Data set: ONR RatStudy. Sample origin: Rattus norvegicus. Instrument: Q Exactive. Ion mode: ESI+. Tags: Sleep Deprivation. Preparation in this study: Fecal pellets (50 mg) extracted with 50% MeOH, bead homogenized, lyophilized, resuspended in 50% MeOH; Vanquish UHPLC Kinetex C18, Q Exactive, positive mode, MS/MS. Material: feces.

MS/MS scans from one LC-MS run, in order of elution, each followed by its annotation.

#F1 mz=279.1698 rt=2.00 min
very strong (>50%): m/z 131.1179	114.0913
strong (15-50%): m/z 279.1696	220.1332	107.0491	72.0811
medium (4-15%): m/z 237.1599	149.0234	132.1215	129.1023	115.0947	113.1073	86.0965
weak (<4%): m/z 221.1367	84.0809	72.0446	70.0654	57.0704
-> Ion C15H23N2O3+, likely [M+H]+ of C15H22N2O3; structure open.
Peaks: 279.1696 precursor; 237.1599 C13H21N2O2+ (loss of C2H2O); 220.1332 C13H18NO2+ (loss of C2H5NO); 149.0234 C8H5O3+ (loss of C7H18N2); 131.1179 C6H15N2O+ (loss of C9H8O2); 129.1023 C6H13N2O+ (loss of C9H10O2); 114.0913 C6H12NO+ (loss of C9H11NO2); 113.1073 C6H13N2+ (loss of C9H10O3); 107.0491 C7H7O+ (loss of C8H16N2O2); 86.0965 C5H12N+ (loss of C10H11NO3); 72.0811 C4H10N+
Structure candidates for C15H22N2O3 [M+H]+, most likely first: CC(=O)NCCCCNC(=O)CCc1ccccc1O (in silico) 0.13; CC(=O)NCCCCNC(=O)CCc1ccc(O)cc1 (in silico) 0.03; none of these 0.84

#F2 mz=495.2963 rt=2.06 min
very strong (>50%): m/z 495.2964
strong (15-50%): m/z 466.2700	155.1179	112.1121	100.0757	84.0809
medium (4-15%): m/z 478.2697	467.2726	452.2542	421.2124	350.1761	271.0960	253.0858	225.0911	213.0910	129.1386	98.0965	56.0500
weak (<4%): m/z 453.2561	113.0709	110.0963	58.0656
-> Ion C28H39N4O4+, likely [M+H]+ of C28H38N4O4; structure open.
Peaks: 495.2964 precursor; 478.2697 C28H36N3O4+ (loss of NH3); 466.2700 C27H36N3O4+ (loss of CH3N); 452.2542 C26H34N3O4+ (loss of C2H5N); 421.2124 C25H29N2O4+ (loss of C3H10N2); 350.1761 C22H24NO3+ (loss of C6H15N3O); 271.0960 C16H15O4+; 253.0858 C16H13O3+; 225.0911 C15H13O2+; 213.0910 C14H13O2+; 155.1179 C8H15N2O+; 129.1386 C7H17N2+; 113.0709 C5H9N2O+; 112.1121 C7H14N+; 110.0963 C7H12N+; 100.0757 C5H10NO+; 98.0965 C6H12N+; 84.0809 C5H10N+; 58.0656 C3H8N+; 56.0500 C3H6N+
Structure candidates for C28H38N4O4 [M+H]+, most likely first: O=C1CC2NCCCNCCCCN(CCCN1)C(=O)CCc1ccc(O)c(c1)Oc1ccc2cc1 (in silico) 0.18; none of these 0.82

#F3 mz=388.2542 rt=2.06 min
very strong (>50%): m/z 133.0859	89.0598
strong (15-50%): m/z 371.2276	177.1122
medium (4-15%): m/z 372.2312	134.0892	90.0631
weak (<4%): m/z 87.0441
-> [M+NH4]+ of C16H34O9: Octaethylene glycol, OCCOCCOCCOCCOCCOCCOCCOCCO.
Peaks: 371.2276 C16H35O9+ (loss of NH3); 177.1122 C8H17O4+ from *CCOCCOCCOCCO; 133.0859 C6H13O3+ from *CCOCCOCCO; 89.0598 C4H9O2+ from *CCOCCO
Structure candidates for C16H34O9 [M+NH4]+, most likely first: Octaethylene glycol, OCCOCCOCCOCCOCCOCCOCCOCCO 0.90; none of these 0.10

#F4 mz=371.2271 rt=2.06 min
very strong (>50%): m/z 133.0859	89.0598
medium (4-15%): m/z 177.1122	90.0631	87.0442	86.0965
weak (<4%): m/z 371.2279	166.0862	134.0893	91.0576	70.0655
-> [M+H]+ of C16H34O9: Octaethylene glycol, OCCOCCOCCOCCOCCOCCOCCOCCO.
Peaks: 371.2279 precursor; 177.1122 C8H17O4+ from *CCOCCOCCOCCO; 133.0859 C6H13O3+ from *CCOCCOCCO; 89.0598 C4H9O2+ from *CCOCCO; 87.0442 C4H7O2+
Structure candidates for C16H34O9 [M+H]+, most likely first: Octaethylene glycol, OCCOCCOCCOCCOCCOCCOCCOCCO 0.91; none of these 0.09

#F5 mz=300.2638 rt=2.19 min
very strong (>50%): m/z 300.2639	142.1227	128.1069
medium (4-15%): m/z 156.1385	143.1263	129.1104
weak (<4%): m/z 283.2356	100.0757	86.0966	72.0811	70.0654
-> C16H34N3O2+ fits the precursor and fragments; [M+H]+ of C16H33N3O2. Structure not assigned.
Peaks: 300.2639 precursor; 156.1385 C9H18NO+ (loss of C7H16N2O); 142.1227 C8H16NO+ (loss of C8H18N2O); 128.1069 C7H14NO+ (loss of C9H20N2O); 86.0966 C5H12N+; 72.0811 C4H10N+

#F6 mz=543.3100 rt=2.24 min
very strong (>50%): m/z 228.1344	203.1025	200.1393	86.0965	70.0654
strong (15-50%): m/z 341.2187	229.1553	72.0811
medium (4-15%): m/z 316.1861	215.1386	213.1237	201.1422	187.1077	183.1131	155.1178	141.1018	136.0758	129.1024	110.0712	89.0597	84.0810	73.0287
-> Ion C24H43N6O8+, likely [M+H]+ of C24H42N6O8; structure open.
Peaks: 316.1861 C14H26N3O5+; 229.1553 C11H21N2O3+; 228.1344 C10H18N3O3+; 215.1386 C10H19N2O3+; 213.1237 C10H17N2O3+; 203.1025 C8H15N2O4+; 200.1393 C9H18N3O2+; 187.1077 C8H15N2O3+; 183.1131 C9H15N2O2+; 155.1178 C8H15N2O+; 141.1018 C7H13N2O+; 136.0758 C8H10NO+; 129.1024 C6H13N2O+; 110.0712 C5H8N3+; 89.0597 C4H9O2+; 86.0965 C5H12N+; 84.0810 C5H10N+; 73.0287 C3H5O2+; 72.0811 C4H10N+; 70.0654 C4H8N+

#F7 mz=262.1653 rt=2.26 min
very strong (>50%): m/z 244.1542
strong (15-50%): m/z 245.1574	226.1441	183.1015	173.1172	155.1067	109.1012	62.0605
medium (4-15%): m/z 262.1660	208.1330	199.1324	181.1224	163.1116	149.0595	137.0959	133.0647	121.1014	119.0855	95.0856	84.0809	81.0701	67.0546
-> Ion C12H24NO5+, likely [M+H]+ of C12H23NO5; structure open.
Peaks: 262.1660 precursor; 244.1542 C12H22NO4+ (loss of H2O); 226.1441 C12H20NO3+ (loss of 2 H2O); 208.1330 C12H18NO2+ (loss of 3 H2O); 199.1324 C11H19O3+ (loss of CH5NO2); 183.1015 C10H15O3+ (loss of C2H9NO2); 181.1224 C11H17O2+ (loss of CH7NO3); 173.1172 C9H17O3+ (loss of C3H7NO2); 163.1116 C11H15O+ (loss of CH9NO4); 155.1067 C9H15O2+ (loss of C3H9NO3); 149.0595 C9H9O2+ (loss of C3H15NO3); 137.0959 C9H13O+ (loss of C3H11NO4); 133.0647 C9H9O+ (loss of C3H15NO4); 121.1014 C9H13+ (loss of C3H11NO5); 119.0855 C9H11+ (loss of C3H13NO5); 109.1012 C8H13+ (loss of C4H11NO5); 95.0856 C7H11+ (loss of C5H13NO5); 84.0809 C5H10N+ (loss of C7H14O5); 81.0701 C6H9+ (loss of C6H15NO5); 67.0546 C5H7+ (loss of C7H17NO5); 62.0605 C2H8NO+

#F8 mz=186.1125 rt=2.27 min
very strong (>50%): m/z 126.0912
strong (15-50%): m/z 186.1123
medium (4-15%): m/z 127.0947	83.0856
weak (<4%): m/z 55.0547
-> Ion formula C9H16NO3+; adduct and structure open.
Peaks: 186.1123 precursor; 126.0912 C7H12NO+ (loss of C2H4O2); 83.0856 C6H11+ (loss of C3H5NO3)

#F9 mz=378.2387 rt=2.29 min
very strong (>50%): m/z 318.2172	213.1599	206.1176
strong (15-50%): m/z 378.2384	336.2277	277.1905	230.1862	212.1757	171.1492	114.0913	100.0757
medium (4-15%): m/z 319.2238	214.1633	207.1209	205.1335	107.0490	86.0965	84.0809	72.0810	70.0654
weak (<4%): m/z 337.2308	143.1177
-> The ion is best explained as C20H32N3O4+.
Peaks: 378.2384 precursor; 336.2277 C18H30N3O3+ (loss of C2H2O); 319.2238 C18H29N3O2+•; 318.2172 C18H28N3O2+ (loss of C2H4O2); 277.1905 C16H25N2O2+ (loss of C4H7NO2); 230.1862 C11H24N3O2+ (loss of C9H8O2); 213.1599 C11H21N2O2+ (loss of C9H11NO2); 212.1757 C11H22N3O+ (loss of C9H10O3); 206.1176 C12H16NO2+ (loss of C8H16N2O2); 205.1335 C12H17N2O+ (loss of C8H15NO3); 171.1492 C9H19N2O+; 114.0913 C6H12NO+; 107.0490 C7H7O+; 100.0757 C5H10NO+; 86.0965 C5H12N+; 84.0809 C5H10N+; 72.0810 C4H10N+; 70.0654 C4H8N+

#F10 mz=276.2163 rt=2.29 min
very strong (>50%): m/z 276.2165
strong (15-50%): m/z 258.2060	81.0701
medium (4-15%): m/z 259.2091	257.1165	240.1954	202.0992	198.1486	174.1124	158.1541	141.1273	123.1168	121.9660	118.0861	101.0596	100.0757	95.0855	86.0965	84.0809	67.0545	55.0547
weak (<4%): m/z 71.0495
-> Ion C14H30NO4+, likely [M+H]+ of C14H29NO4; structure open.
Peaks: 276.2165 precursor; 258.2060 C14H28NO3+ (loss of H2O); 240.1954 C14H26NO2+ (loss of 2 H2O); 198.1486 C11H20NO2+ (loss of C3H10O2); 174.1124 C8H16NO3+ (loss of C6H14O); 158.1541 C9H20NO+ (loss of C5H10O3); 141.1273 C9H17O+ (loss of C5H13NO3); 123.1168 C9H15+ (loss of C5H15NO4); 118.0861 C5H12NO2+ (loss of C9H18O2); 101.0596 C5H9O2+ (loss of C9H21NO2); 100.0757 C5H10NO+ (loss of C9H20O3); 95.0855 C7H11+ (loss of C7H19NO4); 86.0965 C5H12N+ (loss of C9H18O4); 84.0809 C5H10N+ (loss of C9H20O4); 81.0701 C6H9+ (loss of C8H21NO4); 71.0495 C4H7O+; 67.0545 C5H7+; 55.0547 C4H7+

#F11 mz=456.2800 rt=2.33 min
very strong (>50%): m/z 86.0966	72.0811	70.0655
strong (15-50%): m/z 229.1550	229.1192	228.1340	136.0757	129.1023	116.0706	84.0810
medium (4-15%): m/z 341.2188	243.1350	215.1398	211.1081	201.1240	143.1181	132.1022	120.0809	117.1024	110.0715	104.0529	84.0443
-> Ion C21H38N5O6+, likely [M+H]+ of C21H37N5O6; structure open.
Peaks: 341.2188 C16H29N4O4+ (loss of C5H9NO2); 243.1350 C11H19N2O4+; 229.1550 C11H21N2O3+; 229.1192 C10H17N2O4+; 228.1340 C10H18N3O3+; 215.1398 C10H19N2O3+; 211.1081 C10H15N2O3+; 201.1240 C9H17N2O3+; 143.1181 C7H15N2O+; 136.0757 C8H10NO+; 132.1022 C6H14NO2+; 129.1023 C6H13N2O+; 120.0809 C8H10N+; 117.1024 C5H13N2O+; 116.0706 C5H10NO2+; 110.0715 C5H8N3+; 86.0966 C5H12N+; 84.0810 C5H10N+; 84.0443 C4H6NO+; 72.0811 C4H10N+; 70.0655 C4H8N+

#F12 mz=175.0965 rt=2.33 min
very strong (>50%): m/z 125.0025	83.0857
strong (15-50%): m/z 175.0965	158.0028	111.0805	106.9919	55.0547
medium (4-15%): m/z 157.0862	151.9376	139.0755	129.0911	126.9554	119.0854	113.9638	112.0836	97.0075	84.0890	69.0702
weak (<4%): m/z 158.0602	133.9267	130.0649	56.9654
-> Ion C8H15O4+, likely [M+H]+ of C8H14O4; structure open.
Peaks: 175.0965 precursor; 157.0862 C8H13O3+ (loss of H2O); 139.0755 C8H11O2+ (loss of 2 H2O); 129.0911 C7H13O2+ (loss of CH2O2); 111.0805 C7H11O+ (loss of CH2O2 + H2O); 83.0857 C6H11+ (loss of C2H4O4); 69.0702 C5H9+ (loss of C3H6O4); 55.0547 C4H7+ (loss of C4H8O4)

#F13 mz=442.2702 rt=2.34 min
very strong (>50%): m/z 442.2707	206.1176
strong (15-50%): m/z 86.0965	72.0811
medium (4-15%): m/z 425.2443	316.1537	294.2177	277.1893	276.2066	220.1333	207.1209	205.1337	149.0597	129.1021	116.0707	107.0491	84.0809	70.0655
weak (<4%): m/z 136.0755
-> Ion C25H36N3O4+, likely [M+H]+ of C25H35N3O4; structure open.
Peaks: 442.2707 precursor; 425.2443 C25H33N2O4+ (loss of NH3); 316.1537 C18H22NO4+ (loss of C7H14N2); 294.2177 C16H28N3O2+ (loss of C9H8O2); 276.2066 C16H26N3O+ (loss of C9H10O3); 220.1333 C13H18NO2+; 206.1176 C12H16NO2+; 205.1337 C12H17N2O+; 149.0597 C9H9O2+; 129.1021 C6H13N2O+; 116.0707 C5H10NO2+; 107.0491 C7H7O+; 86.0965 C5H12N+; 84.0809 C5H10N+; 72.0811 C4H10N+; 70.0655 C4H8N+
Structure candidates for C25H35N3O4 [M+H]+, most likely first: NCCCCN(CCCNC(=O)CCc1ccc(O)cc1)C(=O)CCc1ccc(O)cc1 (in silico) 0.17; O=C(CCc1ccc(O)cc1)NCCCCNCCCNC(=O)CCc1ccc(O)cc1 (in silico) 0.03; none of these 0.80

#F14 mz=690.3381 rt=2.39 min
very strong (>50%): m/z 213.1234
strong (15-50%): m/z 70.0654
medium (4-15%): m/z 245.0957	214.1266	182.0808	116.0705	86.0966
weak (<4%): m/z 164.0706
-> Ion formula C30H52N5O11S+; adduct and structure open.
Peaks: 213.1234 C10H17N2O3+; 182.0808 C9H12NO3+; 116.0705 C5H10NO2+; 86.0966 C5H12N+; 70.0654 C4H8N+

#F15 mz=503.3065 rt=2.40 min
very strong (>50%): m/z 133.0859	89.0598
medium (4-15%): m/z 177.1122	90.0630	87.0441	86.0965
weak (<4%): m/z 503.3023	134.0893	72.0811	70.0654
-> C22H46O12, seen as [M+H]+. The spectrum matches undecaethylene glycol, OCCOCCOCCOCCOCCOCCOCCOCCOCCOCCOCCO (MSI level 2).
Peaks: 503.3023 precursor; 177.1122 C8H17O4+ from *CCOCCOCCOCCO; 133.0859 C6H13O3+ from *CCOCCOCCO; 89.0598 C4H9O2+ from *CCOCCO; 87.0441 C4H7O2+

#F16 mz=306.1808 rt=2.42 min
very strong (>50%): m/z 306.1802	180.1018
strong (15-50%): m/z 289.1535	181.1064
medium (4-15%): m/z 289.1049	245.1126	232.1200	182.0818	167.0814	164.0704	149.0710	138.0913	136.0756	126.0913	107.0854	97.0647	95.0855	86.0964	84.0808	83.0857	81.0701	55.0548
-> Ion formula C16H24N3O3+; adduct and structure open.
Peaks: 306.1802 precursor; 289.1535 C16H21N2O3+ (loss of NH3); 182.0818 C9H12NO3+ (loss of C7H12N2); 180.1018 C10H14NO2+ (loss of C6H10N2O); 167.0814 C8H11N2O2+ (loss of C8H13NO); 164.0704 C9H10NO2+ (loss of C7H14N2O); 149.0710 C8H9N2O+ (loss of C8H15NO2); 138.0913 C8H12NO+ (loss of C8H12N2O2); 136.0756 C8H10NO+ (loss of C8H14N2O2); 126.0913 C7H12NO+ (loss of C9H12N2O2); 107.0854 C8H11+ (loss of C8H13N3O3); 97.0647 C6H9O+; 95.0855 C7H11+; 86.0964 C5H12N+; 84.0808 C5H10N+; 83.0857 C6H11+; 81.0701 C6H9+; 55.0548 C4H7+

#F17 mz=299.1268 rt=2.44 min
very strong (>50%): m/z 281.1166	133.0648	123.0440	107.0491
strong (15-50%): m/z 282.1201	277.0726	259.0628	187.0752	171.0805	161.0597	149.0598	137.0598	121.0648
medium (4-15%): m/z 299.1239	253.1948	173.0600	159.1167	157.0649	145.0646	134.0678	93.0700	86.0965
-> Level 4: C18H18O4 | [M+H]+.
Peaks: 281.1166 C18H17O3+ (loss of H2O); 187.0752 C12H11O2+ (loss of C6H8O2); 173.0600 C11H9O2+ (loss of C7H10O2); 171.0805 C12H11O+ (loss of C6H8O3); 161.0597 C10H9O2+ (loss of C8H10O2); 159.1167 C12H15+ (loss of C6H4O4); 157.0649 C11H9O+ (loss of C7H10O3); 149.0598 C9H9O2+ (loss of C9H10O2); 145.0646 C10H9O+ (loss of C8H10O3); 137.0598 C8H9O2+ (loss of C10H10O2); 133.0648 C9H9O+ (loss of C9H10O3); 123.0440 C7H7O2+ (loss of C11H12O2); 121.0648 C8H9O+ (loss of C10H10O3); 107.0491 C7H7O+ (loss of C11H12O3); 93.0700 C7H9+

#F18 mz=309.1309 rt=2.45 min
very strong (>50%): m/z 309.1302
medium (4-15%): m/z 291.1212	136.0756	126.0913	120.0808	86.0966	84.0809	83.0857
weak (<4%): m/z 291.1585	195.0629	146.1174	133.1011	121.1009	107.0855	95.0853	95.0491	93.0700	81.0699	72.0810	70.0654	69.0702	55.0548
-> Level 4: C12H16N6O4 | [M+H]+.
Peaks: 309.1302 precursor; 291.1212 C12H15N6O3+ (loss of H2O); 195.0629 C6H7N6O2+ (loss of C6H10O2); 136.0756 C8H10NO+ (loss of C4H7N5O3); 126.0913 C7H12NO+ (loss of C5H5N5O3); 120.0808 C8H10N+ (loss of C4H7N5O4); 107.0855 C8H11+; 95.0853 C7H11+; 95.0491 C6H7O+; 93.0700 C7H9+; 86.0966 C5H12N+; 84.0809 C5H10N+; 83.0857 C6H11+; 81.0699 C6H9+; 72.0810 C4H10N+; 70.0654 C4H8N+; 69.0702 C5H9+; 55.0548 C4H7+

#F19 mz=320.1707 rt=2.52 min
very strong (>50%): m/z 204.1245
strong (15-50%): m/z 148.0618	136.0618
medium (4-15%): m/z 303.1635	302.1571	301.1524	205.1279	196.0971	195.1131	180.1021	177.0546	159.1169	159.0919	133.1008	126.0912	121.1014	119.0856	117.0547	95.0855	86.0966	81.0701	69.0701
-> Ion C15H22N5O3+, likely [M+H]+ of C15H21N5O3; structure open.
Peaks: 204.1245 C10H14N5+ (loss of C5H8O3); 196.0971 C10H14NO3+ (loss of C5H8N4); 195.1131 C10H15N2O2+ (loss of C5H7N3O); 180.1021 C10H14NO2+ (loss of C5H8N4O); 177.0546 C10H9O3+ (loss of C5H13N5); 159.1169 C12H15+ (loss of C3H7N5O3); 159.0919 C10H11N2+ (loss of C5H11N3O3); 148.0618 C6H6N5+ (loss of C9H16O3); 136.0618 C5H6N5+ (loss of C10H16O3); 133.1008 C10H13+ (loss of C5H9N5O3); 126.0912 C7H12NO+ (loss of C8H10N4O2); 121.1014 C9H13+ (loss of C6H9N5O3); 119.0856 C9H11+; 117.0547 C5H9O3+; 95.0855 C7H11+; 86.0966 C5H12N+; 81.0701 C6H9+; 69.0701 C5H9+
Structure candidates for C15H21N5O3 [M+H]+, most likely first: CC(C)=CCNc1ncnc2c1ncn2C1CC(O)C(CO)O1 0.28; 5  -Deoxy-deoxyzeatin riboside, CC(C)=CCNc1ncnc2c1ncn2C1OC(C)C(O)C1O 0.03; none of these 0.69

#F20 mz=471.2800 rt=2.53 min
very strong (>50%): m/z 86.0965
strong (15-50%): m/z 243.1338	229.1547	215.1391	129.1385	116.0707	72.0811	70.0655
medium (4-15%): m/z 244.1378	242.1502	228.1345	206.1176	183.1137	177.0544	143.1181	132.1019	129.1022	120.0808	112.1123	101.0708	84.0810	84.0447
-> Ion C22H39N4O7+, likely [M+H]+ of C22H38N4O7; structure open.
Peaks: 243.1338 C11H19N2O4+; 242.1502 C11H20N3O3+; 229.1547 C11H21N2O3+; 228.1345 C10H18N3O3+; 215.1391 C10H19N2O3+; 206.1176 C12H16NO2+; 183.1137 C9H15N2O2+; 177.0544 C10H9O3+; 143.1181 C7H15N2O+; 132.1019 C6H14NO2+; 129.1385 C7H17N2+; 129.1022 C6H13N2O+; 120.0808 C8H10N+; 116.0707 C5H10NO2+; 112.1123 C7H14N+; 101.0708 C4H9N2O+; 86.0965 C5H12N+; 84.0810 C5H10N+; 84.0447 C4H6NO+; 72.0811 C4H10N+; 70.0655 C4H8N+

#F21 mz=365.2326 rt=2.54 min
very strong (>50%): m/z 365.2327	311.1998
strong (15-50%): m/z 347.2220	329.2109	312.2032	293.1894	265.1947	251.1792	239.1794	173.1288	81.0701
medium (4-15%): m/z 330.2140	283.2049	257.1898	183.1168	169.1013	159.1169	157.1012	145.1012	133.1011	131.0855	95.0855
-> Ion C21H33O5+, likely [M+H]+ of C21H32O5; structure open.
Peaks: 365.2327 precursor; 347.2220 C21H31O4+ (loss of H2O); 329.2109 C21H29O3+ (loss of 2 H2O); 311.1998 C21H27O2+ (loss of 3 H2O); 293.1894 C21H25O+ (loss of H8O4); 283.2049 C20H27O+ (loss of CH6O4); 265.1947 C20H25+ (loss of CH8O5); 257.1898 C18H25O+ (loss of C3H8O4); 251.1792 C19H23+ (loss of C2H10O5); 239.1794 C18H23+ (loss of C3H10O5); 183.1168 C14H15+ (loss of C7H18O5); 169.1013 C13H13+ (loss of C8H20O5); 159.1169 C12H15+; 157.1012 C12H13+; 145.1012 C11H13+; 133.1011 C10H13+; 131.0855 C10H11+; 95.0855 C7H11+; 81.0701 C6H9+
Structure candidates for C21H32O5 [M+H]+, most likely first: 3a,11b,21-Trihydroxy-20-oxo-5b-pregnan-18-al, CC12CCC(O)CC1CCC1C2C(O)CC2(C=O)C(C(=O)CO)CCC12 0.27; Tetrahydrocortisone, CC12CCC(O)CC1CCC1C2C(=O)CC2(C)C1CCC2(O)C(=O)CO 0.16; Tetrahydroaldosterone, CC12CCC(O)CC1CCC1C2C2CC3(C(O)O2)C(C(=O)CO)CCC13 0.05; none of these 0.52

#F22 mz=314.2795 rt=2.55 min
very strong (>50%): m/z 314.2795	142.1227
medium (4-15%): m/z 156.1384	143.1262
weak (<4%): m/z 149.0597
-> Ion C17H36N3O2+, likely [M+H]+ of C17H35N3O2; structure open.
Peaks: 314.2795 precursor; 156.1384 C9H18NO+ (loss of C8H18N2O); 142.1227 C8H16NO+ (loss of C9H20N2O)

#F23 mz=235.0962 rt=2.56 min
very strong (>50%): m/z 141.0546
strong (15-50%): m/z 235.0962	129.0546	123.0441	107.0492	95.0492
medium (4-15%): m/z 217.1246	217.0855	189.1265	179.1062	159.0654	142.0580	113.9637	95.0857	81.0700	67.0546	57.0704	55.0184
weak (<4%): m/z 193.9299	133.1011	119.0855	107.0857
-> Ion formula C13H15O4+; adduct and structure open.
Peaks: 235.0962 precursor; 217.0855 C13H13O3+ (loss of H2O); 179.1062 C11H15O2+ (loss of C2O2); 159.0654 C7H11O4+ (loss of C6H4); 141.0546 C7H9O3+ (loss of C6H6O); 129.0546 C6H9O3+ (loss of C7H6O); 123.0441 C7H7O2+ (loss of C6H8O2); 107.0492 C7H7O+ (loss of C6H8O3); 95.0857 C7H11+ (loss of C6H4O4); 95.0492 C6H7O+ (loss of C7H8O3); 81.0700 C6H9+ (loss of C7H6O4); 67.0546 C5H7+ (loss of C8H8O4); 57.0704 C4H9+ (loss of C9H6O4); 55.0184 C3H3O+ (loss of C10H12O3)

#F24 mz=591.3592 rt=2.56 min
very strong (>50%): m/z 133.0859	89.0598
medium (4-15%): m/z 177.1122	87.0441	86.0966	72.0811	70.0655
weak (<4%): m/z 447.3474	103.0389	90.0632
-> Tentative: HO-PEG13-OH (C26H54O14, [M+H]+), OCCOCCOCCOCCOCCOCCOCCOCCOCCOCCOCCOCCOCCO, or a close isomer.
Peaks: 177.1122 C8H17O4+; 133.0859 C6H13O3+; 89.0598 C4H9O2+; 87.0441 C4H7O2+

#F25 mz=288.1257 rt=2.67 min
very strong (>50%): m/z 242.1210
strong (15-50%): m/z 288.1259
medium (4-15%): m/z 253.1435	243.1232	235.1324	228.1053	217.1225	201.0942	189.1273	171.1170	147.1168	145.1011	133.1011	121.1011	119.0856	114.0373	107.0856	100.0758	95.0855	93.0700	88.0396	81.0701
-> Ion formula C13H22NO4S+; adduct and structure open.
Peaks: 288.1259 precursor; 242.1210 C12H20NO2S+ (loss of CH2O2); 228.1053 C11H18NO2S+ (loss of C2H4O2); 201.0942 C10H17O2S+ (loss of C3H5NO2); 189.1273 C13H17O+ (loss of H5NO3S); 147.1168 C11H15+ (loss of C2H7NO4S); 145.1011 C11H13+ (loss of C2H9NO4S); 133.1011 C10H13+ (loss of C3H9NO4S); 121.1011 C9H13+ (loss of C4H9NO4S); 119.0856 C9H11+ (loss of C4H11NO4S); 114.0373 C5H8NS+ (loss of C8H14O4); 107.0856 C8H11+ (loss of C5H11NO4S); 100.0758 C5H10NO+ (loss of C8H12O3S); 95.0855 C7H11+ (loss of C6H11NO4S); 93.0700 C7H9+ (loss of C6H13NO4S); 88.0396 C3H6NO2+; 81.0701 C6H9+
